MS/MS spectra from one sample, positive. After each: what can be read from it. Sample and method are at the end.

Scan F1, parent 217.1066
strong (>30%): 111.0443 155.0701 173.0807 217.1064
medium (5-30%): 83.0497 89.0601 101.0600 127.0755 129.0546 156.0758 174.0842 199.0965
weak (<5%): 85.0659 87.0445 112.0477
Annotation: Composition C10H17O5+; not identified further. Retention 4.4 min.
Fragment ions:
  83.0497 = C5H7O+
  87.0445 = C4H7O2+
  89.0601 = C4H9O2+
  101.0600 = C5H9O2+
  111.0443 = C6H7O2+
  127.0755 = C7H11O2+ (loss of C3H6O3)
  129.0546 = C6H9O3+ (loss of C4H8O2)
  155.0701 = C8H11O3+ (loss of C2H6O2)
  173.0807 = C8H13O4+ (loss of C2H4O)
  199.0965 = C10H15O4+ (loss of H2O)
  217.1064 = C10H17O5+ (precursor)

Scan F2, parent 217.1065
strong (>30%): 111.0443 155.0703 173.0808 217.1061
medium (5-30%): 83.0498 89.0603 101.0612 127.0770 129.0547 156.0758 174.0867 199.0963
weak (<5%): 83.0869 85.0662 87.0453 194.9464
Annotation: Unknown. Retention 4.3 min.

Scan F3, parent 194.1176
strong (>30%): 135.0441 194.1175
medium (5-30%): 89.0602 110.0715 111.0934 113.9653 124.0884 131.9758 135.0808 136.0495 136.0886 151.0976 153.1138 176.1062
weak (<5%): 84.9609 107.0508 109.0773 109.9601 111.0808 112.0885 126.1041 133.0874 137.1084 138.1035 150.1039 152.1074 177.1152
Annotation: Composition C11H16NO2+; not identified further. Retention 4.3 min.
Fragment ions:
  111.0808 = C7H11O+ (loss of C4H5NO)
  135.0441 = C8H7O2+ (loss of C3H9N)
  135.0808 = C9H11O+ (loss of C2H5NO)
  152.1074 = C9H14NO+ (loss of C2H2O)
  194.1175 = C11H16NO2+ (precursor)

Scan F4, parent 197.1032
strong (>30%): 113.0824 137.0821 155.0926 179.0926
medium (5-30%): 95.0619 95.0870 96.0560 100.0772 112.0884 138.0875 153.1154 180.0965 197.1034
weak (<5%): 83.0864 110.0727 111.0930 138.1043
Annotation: Ion C8H13N4O2+, likely [M+H]+ of C8H12N4O2; structure open. Retention 4.6 min.
Fragment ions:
  96.0560 = C4H6N3+
  111.0930 = C6H11N2+ (loss of C2H2N2O2)
  113.0824 = C4H9N4+ (loss of C4H4O2)
  137.0821 = C6H9N4+ (loss of C2H4O2)
  155.0926 = C6H11N4O+ (loss of C2H2O)
  179.0926 = C8H11N4O+ (loss of H2O)
  197.1034 = C8H13N4O2+ (precursor)

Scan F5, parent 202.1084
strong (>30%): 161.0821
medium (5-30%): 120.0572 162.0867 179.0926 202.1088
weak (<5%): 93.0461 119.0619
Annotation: Composition C10H12N5+; not identified further. Retention 4.5 min.
Fragment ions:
  93.0461 = C5H5N2+
  119.0619 = C7H7N2+ (loss of C3H5N3)
  120.0572 = C6H6N3+ (loss of C4H6N2)
  161.0821 = C8H9N4+ (loss of C2H3N)
  202.1088 = C10H12N5+ (precursor)

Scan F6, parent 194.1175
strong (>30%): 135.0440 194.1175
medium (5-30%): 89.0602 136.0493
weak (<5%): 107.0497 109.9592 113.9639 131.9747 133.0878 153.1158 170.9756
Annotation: Composition C11H16NO2+; not identified further. Retention 4.2 min.
Fragment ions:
  107.0497 = C7H7O+ (loss of C4H9NO)
  135.0440 = C8H7O2+ (loss of C3H9N)
  194.1175 = C11H16NO2+ (precursor)

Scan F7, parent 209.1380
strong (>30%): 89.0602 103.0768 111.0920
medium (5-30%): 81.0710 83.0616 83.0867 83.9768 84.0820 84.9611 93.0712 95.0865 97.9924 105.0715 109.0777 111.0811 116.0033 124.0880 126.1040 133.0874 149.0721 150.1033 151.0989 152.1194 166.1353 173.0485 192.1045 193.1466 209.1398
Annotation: Ion C9H21O5+, likely [M+H]+ of C9H20O5; structure open. Retention 4.5 min.
Possible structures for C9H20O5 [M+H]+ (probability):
  COCCOCCOCCOCCO 0.10
  other 0.90
Fragment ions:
  81.0710 = C6H9+
  83.0867 = C6H11+
  89.0602 = C4H9O2+
  93.0712 = C7H9+
  95.0865 = C7H11+
  103.0768 = C5H11O2+
  111.0811 = C7H11O+ (loss of C2H10O4)
  133.0874 = C6H13O3+ (loss of C3H8O2)
  209.1398 = C9H21O5+ (precursor)

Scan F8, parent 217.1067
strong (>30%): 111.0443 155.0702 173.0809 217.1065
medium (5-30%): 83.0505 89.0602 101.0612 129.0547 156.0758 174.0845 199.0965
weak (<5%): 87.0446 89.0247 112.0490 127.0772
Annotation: Composition C10H17O5+; not identified further. Retention 4.5 min.
Fragment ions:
  83.0505 = C5H7O+
  89.0602 = C4H9O2+
  101.0612 = C5H9O2+
  111.0443 = C6H7O2+
  129.0547 = C6H9O3+ (loss of C4H8O2)
  155.0702 = C8H11O3+ (loss of C2H6O2)
  173.0809 = C8H13O4+ (loss of C2H4O)
  199.0965 = C10H15O4+ (loss of H2O)
  217.1065 = C10H17O5+ (precursor)

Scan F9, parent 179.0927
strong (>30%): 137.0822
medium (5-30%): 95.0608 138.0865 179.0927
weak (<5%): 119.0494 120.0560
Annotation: Composition C8H11N4O+; not identified further. Retention 4.3 min.
Fragment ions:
  95.0608 = C5H7N2+ (loss of C3H4N2O)
  120.0560 = C6H6N3+ (loss of C2H5NO)
  137.0822 = C6H9N4+ (loss of C2H2O)
  179.0927 = C8H11N4O+ (precursor)

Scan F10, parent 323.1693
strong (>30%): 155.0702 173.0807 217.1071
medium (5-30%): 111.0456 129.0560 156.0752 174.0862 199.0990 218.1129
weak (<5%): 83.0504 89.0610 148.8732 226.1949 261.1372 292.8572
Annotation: Composition C14H27O8+; not identified further. Retention 4.4 min.
Fragment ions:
  89.0610 = C4H9O2+
  129.0560 = C6H9O3+
  155.0702 = C8H11O3+
  173.0807 = C8H13O4+
  217.1071 = C10H17O5+

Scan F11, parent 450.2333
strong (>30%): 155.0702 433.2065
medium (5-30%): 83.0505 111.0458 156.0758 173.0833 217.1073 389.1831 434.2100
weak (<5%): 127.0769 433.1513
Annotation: Composition C20H36NO10+; not identified further. Class: Carboxylic acids and derivatives. Retention 4.2 min.
Fragment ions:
  83.0505 = C5H7O+
  155.0702 = C8H11O3+
  173.0833 = C11H11NO+•
  217.1073 = C10H17O5+
  389.1831 = C18H29O9+ (loss of C2H7NO)
  433.2065 = C20H33O10+ (loss of NH3)

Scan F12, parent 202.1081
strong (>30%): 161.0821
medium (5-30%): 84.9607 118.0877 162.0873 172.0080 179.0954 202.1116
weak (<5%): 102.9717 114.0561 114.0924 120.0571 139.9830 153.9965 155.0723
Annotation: Composition C10H12N5+; not identified further. Retention 4.3 min.
Fragment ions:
  120.0571 = C6H6N3+ (loss of C4H6N2)
  161.0821 = C8H9N4+ (loss of C2H3N)
  202.1116 = C10H12N5+ (precursor)

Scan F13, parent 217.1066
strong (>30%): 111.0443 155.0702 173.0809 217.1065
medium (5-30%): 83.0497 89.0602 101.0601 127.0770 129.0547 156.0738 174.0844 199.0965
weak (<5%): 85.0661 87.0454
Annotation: Composition C10H17O5+; not identified further. Retention 4.5 min.
Fragment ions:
  83.0497 = C5H7O+
  87.0454 = C4H7O2+
  89.0602 = C4H9O2+
  101.0601 = C5H9O2+
  111.0443 = C6H7O2+
  127.0770 = C7H11O2+ (loss of C3H6O3)
  129.0547 = C6H9O3+ (loss of C4H8O2)
  155.0702 = C8H11O3+ (loss of C2H6O2)
  173.0809 = C8H13O4+ (loss of C2H4O)
  199.0965 = C10H15O4+ (loss of H2O)
  217.1065 = C10H17O5+ (precursor)

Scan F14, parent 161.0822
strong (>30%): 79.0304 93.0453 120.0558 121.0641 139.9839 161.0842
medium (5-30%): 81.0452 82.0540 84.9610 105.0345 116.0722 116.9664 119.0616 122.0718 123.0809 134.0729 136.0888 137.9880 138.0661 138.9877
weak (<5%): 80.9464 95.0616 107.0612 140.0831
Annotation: Composition C8H9N4+; not identified further. Retention 4.4 min.
Fragment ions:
  79.0304 = C4H3N2+ (loss of C4H6N2)
  81.0452 = C4H5N2+ (loss of C4H4N2)
  93.0453 = C5H5N2+ (loss of C3H4N2)
  119.0616 = C7H7N2+ (loss of CH2N2)
  120.0558 = C6H6N3+ (loss of C2H3N)
  121.0641 = C6H7N3+•
  122.0718 = C6H8N3+ (loss of C2HN)
  134.0729 = C7H8N3+ (loss of HCN)
  161.0842 = C8H9N4+ (precursor)

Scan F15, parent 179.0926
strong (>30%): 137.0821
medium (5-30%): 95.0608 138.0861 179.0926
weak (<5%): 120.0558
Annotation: Composition C8H11N4O+; not identified further. Retention 4.6 min.
Fragment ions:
  95.0608 = C5H7N2+ (loss of C3H4N2O)
  120.0558 = C6H6N3+ (loss of C2H5NO)
  137.0821 = C6H9N4+ (loss of C2H2O)
  179.0926 = C8H11N4O+ (precursor)

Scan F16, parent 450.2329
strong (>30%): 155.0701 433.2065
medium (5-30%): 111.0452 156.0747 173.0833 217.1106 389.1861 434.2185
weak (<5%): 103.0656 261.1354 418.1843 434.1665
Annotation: Composition C20H36NO10+; not identified further. Retention 4.5 min.
Fragment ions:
  111.0452 = C6H7O2+
  155.0701 = C8H11O3+
  173.0833 = C11H11NO+•
  217.1106 = C13H15NO2+•
  433.2065 = C20H33O10+ (loss of NH3)
  434.2185 = C20H34O10+•

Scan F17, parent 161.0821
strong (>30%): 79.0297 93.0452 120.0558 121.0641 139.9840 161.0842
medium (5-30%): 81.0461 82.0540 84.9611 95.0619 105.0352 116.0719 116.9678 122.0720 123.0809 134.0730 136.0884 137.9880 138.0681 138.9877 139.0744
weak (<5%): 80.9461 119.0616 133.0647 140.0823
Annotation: Composition C8H9N4+; not identified further. Retention 4.5 min.
Fragment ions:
  79.0297 = C4H3N2+ (loss of C4H6N2)
  81.0461 = C4H5N2+ (loss of C4H4N2)
  93.0452 = C5H5N2+ (loss of C3H4N2)
  120.0558 = C6H6N3+ (loss of C2H3N)
  121.0641 = C6H7N3+•
  122.0720 = C6H8N3+ (loss of C2HN)
  161.0842 = C8H9N4+ (precursor)

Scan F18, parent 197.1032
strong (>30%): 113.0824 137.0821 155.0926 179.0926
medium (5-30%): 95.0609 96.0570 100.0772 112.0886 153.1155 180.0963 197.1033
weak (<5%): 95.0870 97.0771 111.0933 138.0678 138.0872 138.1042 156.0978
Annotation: Ion C8H13N4O2+, likely [M+H]+ of C8H12N4O2; structure open. Retention 4.5 min.
Fragment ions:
  95.0609 = C5H7N2+
  113.0824 = C4H9N4+ (loss of C4H4O2)
  137.0821 = C6H9N4+ (loss of C2H4O2)
  155.0926 = C6H11N4O+ (loss of C2H2O)
  179.0926 = C8H11N4O+ (loss of H2O)
  197.1033 = C8H13N4O2+ (precursor)

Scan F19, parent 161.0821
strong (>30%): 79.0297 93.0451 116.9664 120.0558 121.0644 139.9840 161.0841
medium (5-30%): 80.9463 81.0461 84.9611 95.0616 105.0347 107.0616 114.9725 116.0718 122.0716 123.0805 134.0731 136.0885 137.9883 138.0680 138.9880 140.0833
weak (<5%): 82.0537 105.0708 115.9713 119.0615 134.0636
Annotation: Composition C8H9N4+; not identified further. Retention 4.3 min.
Fragment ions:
  79.0297 = C4H3N2+ (loss of C4H6N2)
  81.0461 = C4H5N2+ (loss of C4H4N2)
  93.0451 = C5H5N2+ (loss of C3H4N2)
  95.0616 = C5H7N2+ (loss of C3H2N2)
  107.0616 = C6H7N2+ (loss of C2H2N2)
  119.0615 = C7H7N2+ (loss of CH2N2)
  120.0558 = C6H6N3+ (loss of C2H3N)
  121.0644 = C6H7N3+•
  122.0716 = C6H8N3+ (loss of C2HN)
  161.0841 = C8H9N4+ (precursor)

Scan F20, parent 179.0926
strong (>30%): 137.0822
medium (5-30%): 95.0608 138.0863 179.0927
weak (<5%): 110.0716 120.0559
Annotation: Composition C8H11N4O+; not identified further. Retention 4.4 min.
Fragment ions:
  95.0608 = C5H7N2+ (loss of C3H4N2O)
  120.0559 = C6H6N3+ (loss of C2H5NO)
  137.0822 = C6H9N4+ (loss of C2H2O)
  179.0927 = C8H11N4O+ (precursor)

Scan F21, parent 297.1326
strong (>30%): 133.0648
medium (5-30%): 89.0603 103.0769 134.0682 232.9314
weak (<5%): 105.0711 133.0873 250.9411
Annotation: Ion C15H21O6+, likely [M+H]+ of C15H20O6; structure open. Retention 4.6 min.
Fragment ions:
  89.0603 = C4H9O2+
  133.0648 = C9H9O+
  133.0873 = C6H13O3+

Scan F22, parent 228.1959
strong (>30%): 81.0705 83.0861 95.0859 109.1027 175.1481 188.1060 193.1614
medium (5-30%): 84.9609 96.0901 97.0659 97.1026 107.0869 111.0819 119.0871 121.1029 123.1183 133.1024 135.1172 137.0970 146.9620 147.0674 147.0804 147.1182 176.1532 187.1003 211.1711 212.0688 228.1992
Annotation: Composition C13H26NO2+; not identified further. Retention 4.4 min.
Fragment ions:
  81.0705 = C6H9+
  83.0861 = C6H11+
  95.0859 = C7H11+
  97.0659 = C6H9O+
  97.1026 = C7H13+
  107.0869 = C8H11+
  111.0819 = C7H11O+
  119.0871 = C9H11+
  123.1183 = C9H15+
  133.1024 = C10H13+ (loss of C3H13NO2)
  135.1172 = C10H15+ (loss of C3H11NO2)
  147.1182 = C11H15+ (loss of C2H11NO2)
  175.1481 = C13H19+ (loss of 2 H2O + NH3)
  211.1711 = C13H23O2+ (loss of NH3)
  228.1992 = C13H26NO2+ (precursor)

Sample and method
Organism or sample type: Homo sapiens
MS platform: Q Exactive
Preparation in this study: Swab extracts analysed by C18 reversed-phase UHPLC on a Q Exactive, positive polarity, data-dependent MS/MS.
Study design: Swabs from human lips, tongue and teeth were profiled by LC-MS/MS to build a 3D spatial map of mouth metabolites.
Material: mouth swab
Method: C18 RP-UHPLC, Q Exactive, positive mode
Study: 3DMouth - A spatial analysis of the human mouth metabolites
Tags: Human, Swab, Mouth, Teeth
